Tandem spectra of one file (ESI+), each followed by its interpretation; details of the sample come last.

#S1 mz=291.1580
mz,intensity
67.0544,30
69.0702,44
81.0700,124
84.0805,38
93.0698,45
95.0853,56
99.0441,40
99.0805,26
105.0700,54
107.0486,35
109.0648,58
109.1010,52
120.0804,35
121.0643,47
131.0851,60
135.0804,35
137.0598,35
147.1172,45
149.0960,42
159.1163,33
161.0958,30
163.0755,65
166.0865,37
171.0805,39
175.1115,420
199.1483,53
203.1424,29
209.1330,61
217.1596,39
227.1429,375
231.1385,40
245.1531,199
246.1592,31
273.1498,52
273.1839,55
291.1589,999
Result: Best ion formula, uncertain: C17H23O4+. Estimated probability 0.72. RT = 208 s.
Annotated peaks: m/z 291.1589 C17H23O4+ (precursor); m/z 273.1498 C17H21O3+ (H2O lost); m/z 245.1531 C16H21O2+ (CH2O2 lost); m/z 231.1385 C15H19O2+ (C2H4O2 lost); m/z 227.1429 C16H19O+ (CH2O2 + H2O lost); m/z 217.1596 C15H21O+ (C2H2O3 lost); m/z 209.1330 C16H17+ (CH6O4 lost); m/z 203.1424 C14H19O+ (C3H4O3 lost); m/z 199.1483 C15H19+ (C2H4O4 lost); m/z 175.1115 C12H15O+ (C5H8O3 lost); m/z 171.0805 C12H11O+ (C5H12O3 lost); m/z 163.0755 C10H11O2+ (C7H12O2 lost); m/z 161.0958 C11H13O+ (C6H10O3 lost); m/z 159.1163 C12H15+ (C5H8O4 lost); m/z 149.0960 C10H13O+ (C7H10O3 lost); m/z 147.1172 C11H15+ (C6H8O4 lost); m/z 137.0598 C8H9O2+ (C9H14O2 lost); m/z 135.0804 C9H11O+ (C8H12O3 lost); m/z 131.0851 C10H11+ (C7H12O4 lost); m/z 121.0643 C8H9O+ (C9H14O3 lost); m/z 109.1010 C8H13+ (C9H10O4 lost); m/z 109.0648 C7H9O+ (C10H14O3 lost); m/z 107.0486 C7H7O+ (C10H16O3 lost); m/z 105.0700 C8H9+ (C9H14O4 lost); m/z 99.0805 C6H11O+ (C11H12O3 lost); m/z 99.0441 C5H7O2+ (C12H16O2 lost); m/z 95.0853 C7H11+ (C10H12O4 lost); m/z 93.0698 C7H9+ (C10H14O4 lost); m/z 81.0700 C6H9+; m/z 69.0702 C5H9+; m/z 67.0544 C5H7+

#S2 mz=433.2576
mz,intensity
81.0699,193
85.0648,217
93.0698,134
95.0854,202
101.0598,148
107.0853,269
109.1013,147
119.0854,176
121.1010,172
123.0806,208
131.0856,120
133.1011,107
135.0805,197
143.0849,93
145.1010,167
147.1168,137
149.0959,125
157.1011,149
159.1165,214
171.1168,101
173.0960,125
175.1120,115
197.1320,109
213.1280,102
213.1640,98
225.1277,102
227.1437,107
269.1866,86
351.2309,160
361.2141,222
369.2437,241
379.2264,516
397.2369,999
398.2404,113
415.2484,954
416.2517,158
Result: Ion formula C25H37O6+; adduct and structure open. Estimated probability 1.00. RT = 236 s.
Ranked candidates for C25H36O6 [M+H]+: Erinacine E, CC(C)C1=C2C3CC=C4C(O)C5(O)COC6OC(C4C6(O)C5O)C3(C)CCC2(C)CC1 (0.11); other (0.89)
Annotated peaks: m/z 415.2484 C25H35O5+ (H2O lost); m/z 397.2369 C25H33O4+ (2 H2O lost); m/z 379.2264 C25H31O3+ (3 H2O lost); m/z 369.2437 C24H33O3+ (CH2O2 + H2O lost); m/z 351.2309 C24H31O2+ (CH6O4 lost); m/z 227.1437 C16H19O+; m/z 225.1277 C16H17O+; m/z 213.1640 C16H21+; m/z 213.1280 C15H17O+; m/z 197.1320 C15H17+; m/z 175.1120 C12H15O+; m/z 173.0960 C12H13O+; m/z 171.1168 C13H15+; m/z 159.1165 C12H15+; m/z 157.1011 C12H13+; m/z 149.0959 C10H13O+; m/z 147.1168 C11H15+; m/z 145.1010 C11H13+; m/z 143.0849 C11H11+; m/z 135.0805 C9H11O+; m/z 133.1011 C10H13+; m/z 131.0856 C10H11+; m/z 123.0806 C8H11O+; m/z 121.1010 C9H13+; m/z 119.0854 C9H11+; m/z 109.1013 C8H13+; m/z 107.0853 C8H11+; m/z 101.0598 C5H9O2+; m/z 95.0854 C7H11+; m/z 93.0698 C7H9+; m/z 85.0648 C5H9O+; m/z 81.0699 C6H9+

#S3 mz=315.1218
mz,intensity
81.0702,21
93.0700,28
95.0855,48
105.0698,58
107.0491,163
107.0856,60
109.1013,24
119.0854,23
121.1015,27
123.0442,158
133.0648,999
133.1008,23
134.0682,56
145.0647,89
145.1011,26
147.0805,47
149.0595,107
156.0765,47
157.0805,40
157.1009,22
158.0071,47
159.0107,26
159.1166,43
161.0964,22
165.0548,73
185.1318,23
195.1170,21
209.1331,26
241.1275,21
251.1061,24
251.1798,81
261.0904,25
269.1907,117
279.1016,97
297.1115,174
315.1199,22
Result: C18H19O5+; most likely C18H18O5 as [M+H]+. No structure assigned. Estimated probability 0.86. RT = 216 s.
Ranked candidates for C18H18O5 [M+H]+: 5-Hydroxyenterolactone, O=C1OCC(Cc2cccc(O)c2)C1Cc1cc(O)cc(O)c1 (0.18); 6-Hydroxyenterolactone, O=C1OCC(Cc2cccc(O)c2)C1Cc1cc(O)ccc1O (0.06); 4'-Hydroxyenterolactone, O=C1OCC(Cc2ccc(O)c(O)c2)C1Cc1cccc(O)c1 (0.06); 2-Hydroxyenterolactone, O=C1OCC(Cc2cccc(O)c2)C1Cc1cccc(O)c1O (0.04); 4-Hydroxyenterolactone, O=C1OCC(Cc2cccc(O)c2)C1Cc1ccc(O)c(O)c1 (0.03); other (0.63)
Annotated peaks: m/z 315.1199 C18H19O5+ (precursor); m/z 297.1115 C18H17O4+ (H2O lost); m/z 279.1016 C18H15O3+ (2 H2O lost); m/z 165.0548 C9H9O3+ (C9H10O2 lost); m/z 159.1166 C12H15+ (C6H4O5 lost); m/z 149.0595 C9H9O2+ (C9H10O3 lost); m/z 147.0805 C10H11O+ (C8H8O4 lost); m/z 145.0647 C10H9O+ (C8H10O4 lost); m/z 133.0648 C9H9O+ (C9H10O4 lost); m/z 123.0442 C7H7O2+ (C11H12O3 lost); m/z 107.0856 C8H11+; m/z 107.0491 C7H7O+; m/z 105.0698 C8H9+; m/z 95.0855 C7H11+

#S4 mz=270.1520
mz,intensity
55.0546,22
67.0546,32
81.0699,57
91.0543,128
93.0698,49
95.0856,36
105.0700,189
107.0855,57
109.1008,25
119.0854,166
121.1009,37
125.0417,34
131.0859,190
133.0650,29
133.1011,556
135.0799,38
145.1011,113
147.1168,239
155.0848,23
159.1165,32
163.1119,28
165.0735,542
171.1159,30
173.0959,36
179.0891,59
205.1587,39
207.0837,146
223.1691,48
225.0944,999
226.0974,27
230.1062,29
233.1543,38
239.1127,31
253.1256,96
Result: C14H24NO2S+; most likely C14H20O2S as [M+NH4]+. No structure assigned. Estimated probability 0.74. RT = 228 s.
Annotated peaks: m/z 253.1256 C14H21O2S+ (NH3 lost); m/z 225.0944 C12H17O2S+ (C2H7N lost); m/z 223.1691 C14H23O2+ (HNS lost); m/z 207.0837 C12H15OS+ (C2H9NO lost); m/z 179.0891 C11H15S+ (C3H9NO2 lost); m/z 165.0735 C10H13S+ (C4H11NO2 lost); m/z 147.1168 C11H15+ (C3H9NO2S lost); m/z 145.1011 C11H13+ (C3H11NO2S lost); m/z 133.1011 C10H13+ (C4H11NO2S lost); m/z 131.0859 C10H11+ (C4H13NO2S lost); m/z 119.0854 C9H11+ (C5H13NO2S lost); m/z 107.0855 C8H11+ (C6H13NO2S lost); m/z 105.0700 C8H9+ (C6H15NO2S lost); m/z 93.0698 C7H9+ (C7H15NO2S lost); m/z 91.0543 C7H7+ (C7H17NO2S lost); m/z 81.0699 C6H9+ (C8H15NO2S lost)

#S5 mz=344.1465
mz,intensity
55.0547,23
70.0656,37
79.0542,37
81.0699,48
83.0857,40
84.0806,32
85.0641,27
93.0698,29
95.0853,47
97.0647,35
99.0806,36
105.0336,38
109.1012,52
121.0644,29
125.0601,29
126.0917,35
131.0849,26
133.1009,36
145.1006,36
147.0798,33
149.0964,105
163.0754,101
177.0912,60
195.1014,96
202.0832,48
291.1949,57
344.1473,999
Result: Ion formula C17H23NNaO5+; adduct and structure open. Another ion of the same compound would help confirm this. Estimated probability 0.96. RT = 229 s.
Annotated peaks: m/z 344.1473 C17H23NNaO5+ (precursor); m/z 202.0832 C10H13NNaO2+ (C7H10O3 lost); m/z 195.1014 C11H15O3+ (C6H8NNaO2 lost); m/z 177.0912 C11H13O2+ (C6H10NNaO3 lost); m/z 163.0754 C10H11O2+ (C7H12NNaO3 lost); m/z 149.0964 C10H13O+ (C7H10NNaO4 lost); m/z 147.0798 C10H11O+ (C7H12NNaO4 lost); m/z 145.1006 C11H13+ (C6H10NNaO5 lost); m/z 133.1009 C10H13+; m/z 131.0849 C10H11+; m/z 126.0917 C7H12NO+; m/z 125.0601 C7H9O2+; m/z 121.0644 C8H9O+; m/z 109.1012 C8H13+; m/z 105.0336 C7H5O+; m/z 99.0806 C6H11O+; m/z 97.0647 C6H9O+; m/z 95.0853 C7H11+; m/z 93.0698 C7H9+; m/z 85.0641 C5H9O+; m/z 84.0806 C5H10N+; m/z 83.0857 C6H11+; m/z 81.0699 C6H9+; m/z 79.0542 C6H7+; m/z 70.0656 C4H8N+; m/z 55.0547 C4H7+

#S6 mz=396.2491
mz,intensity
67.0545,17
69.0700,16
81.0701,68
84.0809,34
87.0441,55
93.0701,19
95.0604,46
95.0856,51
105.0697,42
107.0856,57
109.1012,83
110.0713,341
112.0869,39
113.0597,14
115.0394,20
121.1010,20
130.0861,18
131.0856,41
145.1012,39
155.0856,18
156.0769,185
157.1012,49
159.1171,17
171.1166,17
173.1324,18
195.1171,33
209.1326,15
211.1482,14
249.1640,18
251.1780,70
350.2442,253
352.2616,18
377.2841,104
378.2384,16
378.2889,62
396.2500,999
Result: C20H34N3O5+; most likely C20H33N3O5 as [M+H]+. No structure assigned. Likely class: Carboxylic acids and derivatives. Estimated probability 0.89. RT = 204 s.
Ranked candidates for C20H33N3O5 [M+H]+: O=C(O)CCCCCCCCCCCCC(=O)NC(Cc1cnc[nH]1)C(=O)O (in silico) (0.15); CCCCCCCCCCOC(=O)CCC(=O)NC(Cc1cnc[nH]1)C(=O)O (in silico) (0.03); other (0.82)
Annotated peaks: m/z 396.2500 C20H34N3O5+ (precursor); m/z 378.2384 C20H32N3O4+ (H2O lost); m/z 350.2442 C19H32N3O3+ (CH2O2 lost); m/z 249.1640 C19H21+ (CH13N3O5 lost); m/z 211.1482 C16H19+ (C4H15N3O5 lost); m/z 209.1326 C16H17+ (C4H17N3O5 lost); m/z 195.1171 C15H15+; m/z 173.1324 C13H17+; m/z 171.1166 C13H15+; m/z 159.1171 C12H15+; m/z 157.1012 C12H13+; m/z 156.0769 C6H10N3O2+; m/z 155.0856 C12H11+; m/z 145.1012 C11H13+; m/z 131.0856 C10H11+; m/z 130.0861 C6H12NO2+; m/z 121.1010 C9H13+; m/z 115.0394 C5H7O3+; m/z 113.0597 C6H9O2+; m/z 112.0869 C5H10N3+; m/z 110.0713 C5H8N3+; m/z 109.1012 C8H13+; m/z 107.0856 C8H11+; m/z 105.0697 C8H9+; m/z 95.0856 C7H11+; m/z 95.0604 C5H7N2+; m/z 93.0701 C7H9+; m/z 87.0441 C4H7O2+; m/z 84.0809 C5H10N+; m/z 81.0701 C6H9+; m/z 69.0700 C5H9+; m/z 67.0545 C5H7+

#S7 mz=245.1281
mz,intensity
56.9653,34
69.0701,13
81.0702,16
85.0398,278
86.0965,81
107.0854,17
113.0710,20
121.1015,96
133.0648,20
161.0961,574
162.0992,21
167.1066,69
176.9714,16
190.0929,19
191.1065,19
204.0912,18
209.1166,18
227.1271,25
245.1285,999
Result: Ion formula C14H17N2O2+; adduct and structure open. Estimated probability 0.99. RT = 203 s.
Annotated peaks: m/z 245.1285 C14H17N2O2+ (precursor); m/z 167.1066 C10H15O2+ (C4H2N2 lost); m/z 161.0961 C11H13O+ (C3H4N2O lost); m/z 121.1015 C9H13+ (C5H4N2O2 lost); m/z 86.0965 C5H12N+ (C9H5NO2 lost); m/z 85.0398 C3H5N2O+ (C11H12O lost)

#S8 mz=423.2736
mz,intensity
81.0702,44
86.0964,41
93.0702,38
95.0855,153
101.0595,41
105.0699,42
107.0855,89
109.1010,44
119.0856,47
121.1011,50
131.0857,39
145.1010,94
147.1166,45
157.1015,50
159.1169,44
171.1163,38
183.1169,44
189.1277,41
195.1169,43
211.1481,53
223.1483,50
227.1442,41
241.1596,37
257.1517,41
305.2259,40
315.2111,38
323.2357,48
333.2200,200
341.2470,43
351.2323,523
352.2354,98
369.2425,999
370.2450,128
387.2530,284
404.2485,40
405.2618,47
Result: Level 3: related to the [M+H-H2O]+ ion of 3alpha,6beta,7beta,12alpha-Tetrahydroxy-5beta-cholan-24-oic Acid, CC(CCC(=O)O)C1CCC2C3C(O)C(O)C4CC(O)CCC4(C)C3CC(O)C12C, with +O (+15.9949 Da). That gives C24H39O6+. The scaffold is a hypothesis. RT = 223 s.
Annotated peaks: m/z 387.2530 C24H35O4+ (2 H2O lost); m/z 369.2425 C24H33O3+ (3 H2O lost); m/z 351.2323 C24H31O2+ (H8O4 lost); m/z 341.2470 C23H33O2+ (CH6O4 lost); m/z 333.2200 C24H29O+ (H10O5 lost); m/z 323.2357 C23H31O+ (CH8O5 lost); m/z 227.1442 C16H19O+ (C8H20O5 lost); m/z 223.1483 C17H19+; m/z 211.1481 C16H19+; m/z 189.1277 C13H17O+; m/z 183.1169 C14H15+; m/z 171.1163 C13H15+; m/z 159.1169 C12H15+; m/z 157.1015 C12H13+; m/z 147.1166 C11H15+; m/z 145.1010 C11H13+; m/z 131.0857 C10H11+; m/z 105.0699 C8H9+; m/z 95.0855 C7H11+

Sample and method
Source: Rattus norvegicus
Mass spectrometer: maXis
Method: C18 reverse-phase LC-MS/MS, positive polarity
Material: feces
Project: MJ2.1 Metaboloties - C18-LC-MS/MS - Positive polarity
